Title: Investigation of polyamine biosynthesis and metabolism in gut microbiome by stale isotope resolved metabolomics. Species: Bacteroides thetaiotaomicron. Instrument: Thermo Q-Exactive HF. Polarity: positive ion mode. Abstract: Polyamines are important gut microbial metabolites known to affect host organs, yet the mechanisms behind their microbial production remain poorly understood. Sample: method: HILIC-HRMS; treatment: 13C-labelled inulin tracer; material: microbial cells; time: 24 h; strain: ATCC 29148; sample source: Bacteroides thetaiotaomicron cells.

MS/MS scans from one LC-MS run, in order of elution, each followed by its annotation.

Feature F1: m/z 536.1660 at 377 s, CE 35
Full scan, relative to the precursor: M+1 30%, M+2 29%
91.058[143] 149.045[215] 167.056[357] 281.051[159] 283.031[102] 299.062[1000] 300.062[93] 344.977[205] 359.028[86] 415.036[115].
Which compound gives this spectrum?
Unassigned.

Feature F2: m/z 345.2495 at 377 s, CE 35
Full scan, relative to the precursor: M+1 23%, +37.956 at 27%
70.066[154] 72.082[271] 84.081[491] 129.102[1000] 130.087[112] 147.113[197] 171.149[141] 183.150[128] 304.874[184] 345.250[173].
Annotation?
Likely formula C16H32N4O4 ([M+H]+, ion C16H33N4O4+). Likely class: Polypeptides.
Peak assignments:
  70.066 = C4H8N+
  72.082 = C4H10N+
  84.081 = C5H10N+
  129.102 = C6H13N2O+
  130.087 = C6H12NO2+
  147.113 = C6H15N2O2+
  171.149 = C9H19N2O+
  183.150 = C10H19N2O+
  345.250 = precursor
Ranked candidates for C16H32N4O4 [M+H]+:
  Lys-Val-Val, CC(C)C(NC(=O)C(NC(=O)C(N)CCCCN)C(C)C)C(=O)O, p=0.44
  other, p=0.56

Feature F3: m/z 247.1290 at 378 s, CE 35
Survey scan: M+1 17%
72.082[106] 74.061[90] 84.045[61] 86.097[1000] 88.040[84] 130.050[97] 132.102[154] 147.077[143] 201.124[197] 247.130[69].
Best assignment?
Likely formula C10H18N2O5 ([M+H]+, ion C10H19N2O5+).
Peak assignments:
  72.082 = C4H10N+
  74.061 = C3H8NO+
  84.045 = C4H6NO+
  86.097 = C5H12N+
  88.040 = C3H6NO2+
  130.050 = C5H8NO3+
  132.102 = C6H14NO2+
  147.077 = C5H11N2O3+
  201.124 = C9H17N2O3+
  247.130 = precursor
Ranked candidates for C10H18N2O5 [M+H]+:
  Asp-Ile, CCC(C)C(NC(=O)C(N)CC(=O)O)C(=O)O, p=0.14
  aspartylleucine, CC(C)CC(NC(=O)C(N)CC(=O)O)C(=O)O, p=0.04
  other, p=0.82

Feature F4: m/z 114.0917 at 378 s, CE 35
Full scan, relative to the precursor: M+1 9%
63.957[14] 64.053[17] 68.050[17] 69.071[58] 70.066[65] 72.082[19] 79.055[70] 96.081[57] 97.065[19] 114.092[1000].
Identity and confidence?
Composition C6H12NO+; not identified further.
Peak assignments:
  68.050 = C4H6N+
  69.071 = C5H9+
  70.066 = C4H8N+
  72.082 = C4H10N+
  79.055 = C6H7+
  96.081 = C6H10N+
  97.065 = C6H9O+
  114.092 = precursor

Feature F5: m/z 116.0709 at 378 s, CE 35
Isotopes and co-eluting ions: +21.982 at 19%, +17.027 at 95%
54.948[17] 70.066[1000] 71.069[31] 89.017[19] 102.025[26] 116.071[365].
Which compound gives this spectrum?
Composition C5H10NO2+; not identified further. Likely class: Carboxylic acids and derivatives. Possibly formed in the source.
Peak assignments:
  70.066 = C4H8N+
  116.071 = precursor

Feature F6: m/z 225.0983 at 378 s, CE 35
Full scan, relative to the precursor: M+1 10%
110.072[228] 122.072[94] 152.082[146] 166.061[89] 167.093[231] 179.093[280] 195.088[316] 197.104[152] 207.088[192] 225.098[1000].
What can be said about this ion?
Composition C9H13N4O3+; not identified further.
Peak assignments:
  110.072 = C5H8N3+
  122.072 = C6H8N3+
  152.082 = C7H10N3O+
  166.061 = C7H8N3O2+
  167.093 = C7H11N4O+
  179.093 = C8H11N4O+
  195.088 = C8H11N4O2+
  197.104 = C8H13N4O2+
  207.088 = C9H11N4O2+
  225.098 = precursor

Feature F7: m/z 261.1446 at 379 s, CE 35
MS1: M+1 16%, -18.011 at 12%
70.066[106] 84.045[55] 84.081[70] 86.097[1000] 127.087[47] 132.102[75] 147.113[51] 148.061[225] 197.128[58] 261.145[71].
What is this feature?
Tentative: Leu-Glu (C11H20N2O5, [M+H]+), NC(CC(C)C)C(=O)NC(CCC(=O)O)C(=O)O, or a close isomer.
Peak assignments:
  70.066 = C4H8N+
  84.045 = C4H6NO+
  84.081 = C5H10N+
  86.097 = C5H12N+
  147.113 = C6H15N2O2+
  148.061 = C5H10NO4+
  261.145 = precursor

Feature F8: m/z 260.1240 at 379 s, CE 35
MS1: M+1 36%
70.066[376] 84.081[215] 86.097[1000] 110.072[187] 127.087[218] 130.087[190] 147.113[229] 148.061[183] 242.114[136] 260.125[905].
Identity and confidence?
Not annotated.

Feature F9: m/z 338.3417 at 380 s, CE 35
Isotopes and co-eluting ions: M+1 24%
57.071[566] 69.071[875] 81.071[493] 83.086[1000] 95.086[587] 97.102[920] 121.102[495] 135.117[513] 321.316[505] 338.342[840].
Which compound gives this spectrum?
Composition C22H44NO+; not identified further. Likely class: Fatty Acyls.
Peak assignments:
  57.071 = C4H9+
  69.071 = C5H9+
  81.071 = C6H9+
  83.086 = C6H11+
  95.086 = C7H11+
  97.102 = C7H13+
  121.102 = C9H13+
  135.117 = C10H15+
  321.316 = C22H41O+
  338.342 = precursor

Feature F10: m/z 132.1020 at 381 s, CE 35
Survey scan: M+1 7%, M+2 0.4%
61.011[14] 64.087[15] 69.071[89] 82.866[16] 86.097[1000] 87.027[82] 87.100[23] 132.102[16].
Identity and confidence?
Likely formula C6H13NO2 ([M+H]+, ion C6H14NO2+). Likely class: Carboxylic acids and derivatives.
Peak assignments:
  69.071 = C5H9+
  86.097 = C5H12N+
  132.102 = precursor
Ranked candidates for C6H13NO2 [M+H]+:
  Leucine, CC(C)CC(N)C(=O)O, p=0.31
  Isoleucine, CCC(C)C(N)C(=O)O, p=0.05
  other, p=0.64

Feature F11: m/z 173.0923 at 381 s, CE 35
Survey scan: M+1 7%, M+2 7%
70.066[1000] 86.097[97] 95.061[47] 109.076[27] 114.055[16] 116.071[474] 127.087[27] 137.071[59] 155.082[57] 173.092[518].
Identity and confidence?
Glycyl-L-proline, NCC(=O)N1CCCC1C(=O)O or a close isomer (C7H12N2O3, [M+H]+). Likely class: Carboxylic acids and derivatives.
Peak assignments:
  70.066 = C4H8N+
  86.097 = C5H12N+
  95.061 = C5H7N2+
  116.071 = C5H10NO2+
  137.071 = C7H9N2O+
  155.082 = C7H11N2O2+
  173.092 = precursor
Ranked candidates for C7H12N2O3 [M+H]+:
  Glycyl-L-proline, NCC(=O)N1CCCC1C(=O)O, p=0.93
  other, p=0.07

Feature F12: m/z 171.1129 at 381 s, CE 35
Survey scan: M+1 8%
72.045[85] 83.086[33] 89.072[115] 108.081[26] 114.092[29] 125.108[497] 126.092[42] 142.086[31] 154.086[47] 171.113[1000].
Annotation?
Composition C8H15N2O2+; not identified further.
Peak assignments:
  72.045 = C3H6NO+
  83.086 = C6H11+
  89.072 = C3H9N2O+
  108.081 = C7H10N+
  114.092 = C6H12NO+
  125.108 = C7H13N2+
  126.092 = C7H12NO+
  142.086 = C7H12NO2+
  154.086 = C8H12NO2+
  171.113 = precursor

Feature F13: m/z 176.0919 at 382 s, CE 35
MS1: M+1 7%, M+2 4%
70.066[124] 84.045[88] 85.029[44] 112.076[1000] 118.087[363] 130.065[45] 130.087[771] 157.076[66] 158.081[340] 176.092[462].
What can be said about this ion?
Likely formula C7H13NO4 ([M+H]+, ion C7H14NO4+).
Peak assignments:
  70.066 = C4H8N+
  84.045 = C4H6NO+
  85.029 = C4H5O2+
  112.076 = C6H10NO+
  118.087 = C5H12NO2+
  130.087 = C6H12NO2+
  158.081 = C7H12NO3+
  176.092 = precursor

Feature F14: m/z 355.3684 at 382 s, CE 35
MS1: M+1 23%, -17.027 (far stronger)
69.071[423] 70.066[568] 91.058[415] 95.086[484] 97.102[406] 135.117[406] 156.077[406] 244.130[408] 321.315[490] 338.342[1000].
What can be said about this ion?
Composition C22H47N2O+; not identified further.
Peak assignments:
  69.071 = C5H9+
  70.066 = C4H8N+
  95.086 = C7H11+
  97.102 = C7H13+
  135.117 = C10H15+
  338.342 = C22H44NO+

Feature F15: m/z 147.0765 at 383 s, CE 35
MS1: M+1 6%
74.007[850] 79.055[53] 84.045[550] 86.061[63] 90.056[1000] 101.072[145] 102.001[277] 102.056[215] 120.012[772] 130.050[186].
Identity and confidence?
Composition C5H11N2O3+; not identified further. Possibly formed in the source.
Peak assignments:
  84.045 = C4H6NO+
  86.061 = C4H8NO+
  90.056 = C3H8NO2+
  101.072 = C4H9N2O+
  102.056 = C4H8NO2+
  130.050 = C5H8NO3+

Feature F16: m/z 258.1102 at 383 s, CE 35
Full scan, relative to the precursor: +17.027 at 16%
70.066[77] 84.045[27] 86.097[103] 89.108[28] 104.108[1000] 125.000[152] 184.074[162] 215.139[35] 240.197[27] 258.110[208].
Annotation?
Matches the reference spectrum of Glycero-3-phosphocholine. Formula C8H20NO6P, ion [M+H]+, structure C[N+](C)(C)CCOP(=O)([O-])OCC(O)CO.
Peak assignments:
  86.097 = C5H12N+
  104.108 = C5H14NO+
  125.000 = C2H6O4P+
  184.074 = C5H15NO4P+
  258.110 = precursor

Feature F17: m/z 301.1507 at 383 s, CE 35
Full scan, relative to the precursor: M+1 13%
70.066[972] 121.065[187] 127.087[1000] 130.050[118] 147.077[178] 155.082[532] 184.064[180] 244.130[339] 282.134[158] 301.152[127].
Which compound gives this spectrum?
Likely formula C12H20N4O5 ([M+H]+, ion C12H21N4O5+).
Peak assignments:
  70.066 = C4H8N+
  121.065 = C8H9O+
  127.087 = C6H11N2O+
  130.050 = C5H8NO3+
  147.077 = C5H11N2O3+
  155.082 = C7H11N2O2+
  184.064 = C11H8N2O+•
  244.130 = C10H18N3O4+
  282.134 = C12H18N4O4+•
  301.152 = precursor
Ranked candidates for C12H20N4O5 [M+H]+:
  Gly-Pro-Gln, NCC(=O)N1CCCC1C(=O)NC(CCC(N)=O)C(=O)O, p=0.30
  other, p=0.70

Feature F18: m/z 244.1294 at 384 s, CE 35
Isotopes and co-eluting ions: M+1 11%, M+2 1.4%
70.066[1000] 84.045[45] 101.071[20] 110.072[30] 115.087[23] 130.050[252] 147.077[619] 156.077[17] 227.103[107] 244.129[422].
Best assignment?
Composition C10H18N3O4+; not identified further.
Peak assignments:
  70.066 = C4H8N+
  84.045 = C4H6NO+
  130.050 = C5H8NO3+
  147.077 = C5H11N2O3+
  227.103 = C10H15N2O4+
  244.129 = precursor

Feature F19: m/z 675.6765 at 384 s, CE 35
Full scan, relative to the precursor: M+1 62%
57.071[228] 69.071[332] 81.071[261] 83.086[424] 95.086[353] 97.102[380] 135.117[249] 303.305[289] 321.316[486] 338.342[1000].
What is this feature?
Composition C44H87N2O2+; not identified further.
Peak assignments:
  57.071 = C4H9+
  69.071 = C5H9+
  81.071 = C6H9+
  83.086 = C6H11+
  95.086 = C7H11+
  97.102 = C7H13+
  135.117 = C10H15+
  303.305 = C22H39+
  321.316 = C22H41O+
  338.342 = C22H44NO+

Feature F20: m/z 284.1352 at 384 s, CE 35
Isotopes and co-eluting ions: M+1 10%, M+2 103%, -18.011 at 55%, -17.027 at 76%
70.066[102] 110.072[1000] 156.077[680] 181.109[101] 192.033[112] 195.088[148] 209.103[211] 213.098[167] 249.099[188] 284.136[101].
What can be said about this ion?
Likely formula C11H17N5O4 ([M+H]+, ion C11H18N5O4+).
Peak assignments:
  70.066 = C4H8N+
  110.072 = C5H8N3+
  156.077 = C6H10N3O2+
  181.109 = C8H13N4O+
  195.088 = C8H11N4O2+
  209.103 = C9H13N4O2+
  213.098 = C8H13N4O3+
  249.099 = C11H13N4O3+
  284.136 = precursor
Ranked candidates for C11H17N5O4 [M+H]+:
  Histidylglutamine, NC(=O)CCC(NC(=O)C(N)Cc1c[nH]cn1)C(=O)O, p=0.10
  glutaminylhistidine, NC(=O)CCC(N)C(=O)NC(Cc1cnc[nH]1)C(=O)O, p=0.04
  other, p=0.86

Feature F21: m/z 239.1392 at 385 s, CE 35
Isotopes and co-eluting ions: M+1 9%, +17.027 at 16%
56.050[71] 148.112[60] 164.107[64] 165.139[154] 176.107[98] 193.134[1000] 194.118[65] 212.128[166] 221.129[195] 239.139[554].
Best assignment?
Composition C12H19N2O3+; not identified further.
Peak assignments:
  56.050 = C3H6N+
  148.112 = C10H14N+
  164.107 = C10H14NO+
  165.139 = C10H17N2+
  176.107 = C11H14NO+
  193.134 = C11H17N2O+
  194.118 = C11H16NO2+
  212.128 = C11H18NO3+
  221.129 = C12H17N2O2+
  239.139 = precursor
Ranked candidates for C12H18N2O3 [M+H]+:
  O=C(O)C1C2CNCC(C2)C2CCCC(=O)N21, p=0.04
  2-amino-6-(2-formyl-5-methylpyrrol-1-yl)hexanoic acid, Cc1ccc(C=O)n1CCCCC(N)C(=O)O (in silico), p=0.04
  O=C(O)C1CC2(CN1)CC1(CCCC1)NC2=O, p=0.03
  other, p=0.89

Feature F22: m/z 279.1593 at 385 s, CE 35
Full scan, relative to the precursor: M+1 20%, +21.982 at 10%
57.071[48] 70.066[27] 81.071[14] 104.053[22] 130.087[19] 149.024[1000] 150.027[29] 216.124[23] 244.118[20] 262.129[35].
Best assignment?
Likely formula C16H22O4 ([M+H]+, ion C16H23O4+).
Peak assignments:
  57.071 = C4H9+
  149.024 = C8H5O3+
Ranked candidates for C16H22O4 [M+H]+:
  Dibutyl phthalate, CCCCOC(=O)c1ccccc1C(=O)OCCCC, p=0.30
  Diisobutyl phthalate, CC(C)COC(=O)c1ccccc1C(=O)OCC(C)C, p=0.11
  other, p=0.59

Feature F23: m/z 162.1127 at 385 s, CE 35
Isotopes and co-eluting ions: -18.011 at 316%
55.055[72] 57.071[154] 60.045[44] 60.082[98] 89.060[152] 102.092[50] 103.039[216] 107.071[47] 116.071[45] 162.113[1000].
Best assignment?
Composition C7H16NO3+; not identified further. Likely class: Organonitrogen compounds.
Peak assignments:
  55.055 = C4H7+
  57.071 = C4H9+
  60.045 = C2H6NO+
  60.082 = C3H10N+
  89.060 = C4H9O2+
  102.092 = C5H12NO+
  103.039 = C4H7O3+
  107.071 = C4H11O3+
  116.071 = C5H10NO2+
  162.113 = precursor

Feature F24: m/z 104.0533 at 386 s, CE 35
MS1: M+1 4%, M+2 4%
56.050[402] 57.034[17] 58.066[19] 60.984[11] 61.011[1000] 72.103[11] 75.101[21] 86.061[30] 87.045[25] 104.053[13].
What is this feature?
Likely formula C4H9NS ([M+H]+, ion C4H10NS+).
Peak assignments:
  56.050 = C3H6N+
  61.011 = C2H5S+
  104.053 = precursor
Ranked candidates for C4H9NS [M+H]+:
  CSCCC=N (in silico), p=0.17
  1-(methylsulfanylmethyl)aziridine, CSCN1CC1, p=0.10
  N-(methylsulfanylmethyl)ethenamine, C=CNCSC, p=0.05
  other, p=0.68

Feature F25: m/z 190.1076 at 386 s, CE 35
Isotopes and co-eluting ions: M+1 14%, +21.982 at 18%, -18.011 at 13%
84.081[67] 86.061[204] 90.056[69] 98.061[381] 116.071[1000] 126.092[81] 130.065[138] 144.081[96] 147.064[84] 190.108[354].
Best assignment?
Composition C8H16NO4+; not identified further.
Peak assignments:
  84.081 = C5H10N+
  86.061 = C4H8NO+
  90.056 = C3H8NO2+
  98.061 = C5H8NO+
  116.071 = C5H10NO2+
  126.092 = C7H12NO+
  190.108 = precursor

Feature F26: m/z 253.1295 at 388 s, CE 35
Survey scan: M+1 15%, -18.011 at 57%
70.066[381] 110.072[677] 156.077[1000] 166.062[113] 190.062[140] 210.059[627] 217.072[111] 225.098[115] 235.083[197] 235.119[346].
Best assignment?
Likely formula C11H16N4O3 ([M+H]+, ion C11H17N4O3+).
Peak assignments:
  70.066 = C4H8N+
  110.072 = C5H8N3+
  156.077 = C6H10N3O2+
  166.062 = C7H8N3O2+
  190.062 = C9H8N3O2+
  225.098 = C9H13N4O3+
  235.119 = C11H15N4O2+
Ranked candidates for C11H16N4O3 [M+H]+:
  Pro-His, O=C(O)C(Cc1cnc[nH]1)NC(=O)C1CCCN1, p=0.38
  other, p=0.62

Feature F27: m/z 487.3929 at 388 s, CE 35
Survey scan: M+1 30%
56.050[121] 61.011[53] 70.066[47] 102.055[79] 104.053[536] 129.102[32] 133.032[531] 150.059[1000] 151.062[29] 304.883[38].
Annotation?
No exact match. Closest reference: Met-C23:0, CCCCCCCCCCCCCCCCCCCCCCC(=O)NC(CCSC)C(=O)O ([M+H]+ 486.3975), shifted by +0.9952 (+N -CH). Likely C27H54N2O3S, observed as [M+H]+. The formula is firmer than the structure.
Peak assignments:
  56.050 = C3H6N+
  61.011 = C2H5S+
  70.066 = C4H8N+
  102.055 = C4H8NO2+
  104.053 = C4H10NS+
  133.032 = C5H9O2S+
  150.059 = C5H12NO2S+

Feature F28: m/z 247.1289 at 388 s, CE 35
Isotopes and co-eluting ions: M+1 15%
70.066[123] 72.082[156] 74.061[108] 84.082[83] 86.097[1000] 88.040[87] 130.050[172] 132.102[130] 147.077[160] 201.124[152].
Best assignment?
Likely formula C10H18N2O5 ([M+H]+, ion C10H19N2O5+).
Peak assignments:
  70.066 = C4H8N+
  72.082 = C4H10N+
  74.061 = C3H8NO+
  84.082 = C5H10N+
  86.097 = C5H12N+
  88.040 = C3H6NO2+
  130.050 = C5H8NO3+
  132.102 = C6H14NO2+
  147.077 = C5H11N2O3+
  201.124 = C9H17N2O3+
Ranked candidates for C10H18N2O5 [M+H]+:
  Asp-Ile, CCC(C)C(NC(=O)C(N)CC(=O)O)C(=O)O, p=0.14
  aspartylleucine, CC(C)CC(NC(=O)C(N)CC(=O)O)C(=O)O, p=0.04
  other, p=0.82

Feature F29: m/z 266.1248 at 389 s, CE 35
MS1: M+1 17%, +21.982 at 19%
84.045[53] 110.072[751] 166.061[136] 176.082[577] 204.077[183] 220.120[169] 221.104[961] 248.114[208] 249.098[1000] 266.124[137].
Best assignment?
Likely formula C11H15N5O3 ([M+H]+, ion C11H16N5O3+).
Peak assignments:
  84.045 = C4H6NO+
  110.072 = C5H8N3+
  166.061 = C7H8N3O2+
  176.082 = C9H10N3O+
  204.077 = C10H10N3O2+
  220.120 = C10H14N5O+
  221.104 = C10H13N4O2+
  249.098 = C11H13N4O3+
  266.124 = precursor
Ranked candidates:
  NC(=O)CCC1NC(=O)C(Cc2cnc[nH]2)NC1=O as [M+H]+ (in silico), p=0.19
  glutaminylhistidine, NC(=O)CCC(N)C(=O)NC(Cc1cnc[nH]1)C(=O)O as [M+H-H2O]+, p=0.04
  other, p=0.77

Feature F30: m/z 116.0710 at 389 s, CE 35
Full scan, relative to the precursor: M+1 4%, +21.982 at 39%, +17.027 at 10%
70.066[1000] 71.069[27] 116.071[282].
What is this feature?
Composition C5H10NO2+; not identified further. Likely class: Carboxylic acids and derivatives. Possibly formed in the source.
Peak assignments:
  70.066 = C4H8N+
  116.071 = precursor

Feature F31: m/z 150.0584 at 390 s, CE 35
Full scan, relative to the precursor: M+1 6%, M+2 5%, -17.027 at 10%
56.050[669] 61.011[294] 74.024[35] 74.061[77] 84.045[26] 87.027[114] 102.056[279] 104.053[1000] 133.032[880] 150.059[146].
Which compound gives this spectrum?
Putatively Methionine (C5H11NO2S, [M+H]+): CSCCC(N)C(=O)O Co-elutes with F27, which gives this ion as a fragment: possibly formed in the source.
Peak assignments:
  56.050 = C3H6N+
  61.011 = C2H5S+
  74.024 = C2H4NO2+
  74.061 = C3H8NO+
  84.045 = C4H6NO+
  87.027 = C4H7S+
  102.056 = C4H8NO2+
  104.053 = C4H10NS+
  133.032 = C5H9O2S+
  150.059 = precursor

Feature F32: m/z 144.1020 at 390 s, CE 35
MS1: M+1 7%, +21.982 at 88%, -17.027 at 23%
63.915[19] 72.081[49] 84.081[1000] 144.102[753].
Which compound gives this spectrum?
Composition C7H14NO2+; not identified further.
Peak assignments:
  72.081 = C4H10N+
  84.081 = C5H10N+
  144.102 = precursor

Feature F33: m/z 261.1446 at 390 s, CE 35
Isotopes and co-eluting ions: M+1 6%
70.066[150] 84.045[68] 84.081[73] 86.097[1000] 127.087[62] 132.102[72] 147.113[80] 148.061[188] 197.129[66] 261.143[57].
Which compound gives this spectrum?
Tentative: Leu-Glu (C11H20N2O5, [M+H]+), CC(C)CC(N)C(=O)NC(CCC(=O)O)C(=O)O, or a close isomer.
Peak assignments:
  70.066 = C4H8N+
  84.045 = C4H6NO+
  84.081 = C5H10N+
  86.097 = C5H12N+
  147.113 = C6H15N2O2+
  148.061 = C5H10NO4+
  261.143 = precursor

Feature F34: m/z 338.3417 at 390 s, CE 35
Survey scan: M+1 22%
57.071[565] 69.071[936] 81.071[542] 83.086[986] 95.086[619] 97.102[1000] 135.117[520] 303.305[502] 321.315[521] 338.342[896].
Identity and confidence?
Composition C22H44NO+; not identified further. Likely class: Fatty Acyls.
Peak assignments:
  57.071 = C4H9+
  69.071 = C5H9+
  81.071 = C6H9+
  83.086 = C6H11+
  95.086 = C7H11+
  97.102 = C7H13+
  135.117 = C10H15+
  303.305 = C22H39+
  321.315 = C22H41O+
  338.342 = precursor

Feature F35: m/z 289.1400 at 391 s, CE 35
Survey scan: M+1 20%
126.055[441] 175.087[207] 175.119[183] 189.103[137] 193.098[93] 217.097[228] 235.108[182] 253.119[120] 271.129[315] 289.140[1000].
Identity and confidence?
Likely formula C12H20N2O6 ([M+H]+, ion C12H21N2O6+). Likely class: Diazines.
Peak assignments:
  126.055 = C6H8NO2+
  175.087 = C10H11N2O+
  189.103 = C11H13N2O+
  193.098 = C10H13N2O2+
  217.097 = C12H13N2O2+
  235.108 = C12H15N2O3+
  253.119 = C12H17N2O4+
  271.129 = C12H19N2O5+
  289.140 = precursor
Ranked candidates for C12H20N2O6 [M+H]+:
  4-[6-(2,3,4-trihydroxybutyl)pyrazin-2-yl]butane-1,2,3-triol, OCC(O)C(O)Cc1cncc(CC(O)C(O)CO)n1, p=0.09
  4-[5-(2,3,4-trihydroxybutyl)pyrazin-2-yl]butane-1,2,3-triol, OCC(O)C(O)Cc1cnc(CC(O)C(O)CO)cn1 (in silico), p=0.08
  1-[5-(3,4-dihydroxybutyl)pyrazin-2-yl]butane-1,2,3,4-tetrol, OCC(O)CCc1cnc(C(O)C(O)C(O)CO)cn1, p=0.04
  other, p=0.79

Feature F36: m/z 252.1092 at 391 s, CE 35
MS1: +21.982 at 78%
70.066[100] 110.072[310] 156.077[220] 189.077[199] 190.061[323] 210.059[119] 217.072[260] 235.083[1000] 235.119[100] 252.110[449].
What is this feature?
Likely formula C10H13N5O3 ([M+H]+, ion C10H14N5O3+). Likely class: Carboxylic acids and derivatives.
Peak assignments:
  70.066 = C4H8N+
  110.072 = C5H8N3+
  156.077 = C6H10N3O2+
  189.077 = C9H9N4O+
  190.061 = C9H8N3O2+
  217.072 = C10H9N4O2+
  235.083 = C10H11N4O3+
  252.110 = precursor
Ranked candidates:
  NC(=O)CC1NC(=O)C(Cc2cnc[nH]2)NC1=O as [M+H]+ (in silico), p=0.20
  Asparaginyl-Histidine, NC(=O)CC(N)C(=O)NC(Cc1c[nH]cn1)C(=O)O as [M+H-H2O]+, p=0.04
  other, p=0.76

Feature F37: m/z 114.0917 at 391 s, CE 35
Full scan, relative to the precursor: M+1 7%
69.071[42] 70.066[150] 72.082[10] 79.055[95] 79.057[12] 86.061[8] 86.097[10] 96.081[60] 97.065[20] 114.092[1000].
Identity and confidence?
Composition C6H12NO+; not identified further.
Peak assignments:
  69.071 = C5H9+
  70.066 = C4H8N+
  72.082 = C4H10N+
  79.055 = C6H7+
  86.061 = C4H8NO+
  86.097 = C5H12N+
  96.081 = C6H10N+
  97.065 = C6H9O+
  114.092 = precursor

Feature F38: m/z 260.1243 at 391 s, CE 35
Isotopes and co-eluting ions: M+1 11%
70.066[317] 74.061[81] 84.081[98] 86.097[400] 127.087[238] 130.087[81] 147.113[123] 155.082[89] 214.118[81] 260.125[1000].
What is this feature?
Likely formula C10H17N3O5 ([M+H]+, ion C10H18N3O5+).
Peak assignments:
  70.066 = C4H8N+
  74.061 = C3H8NO+
  84.081 = C5H10N+
  86.097 = C5H12N+
  127.087 = C6H11N2O+
  130.087 = C6H12NO2+
  147.113 = C6H15N2O2+
  155.082 = C7H11N2O2+
  260.125 = precursor
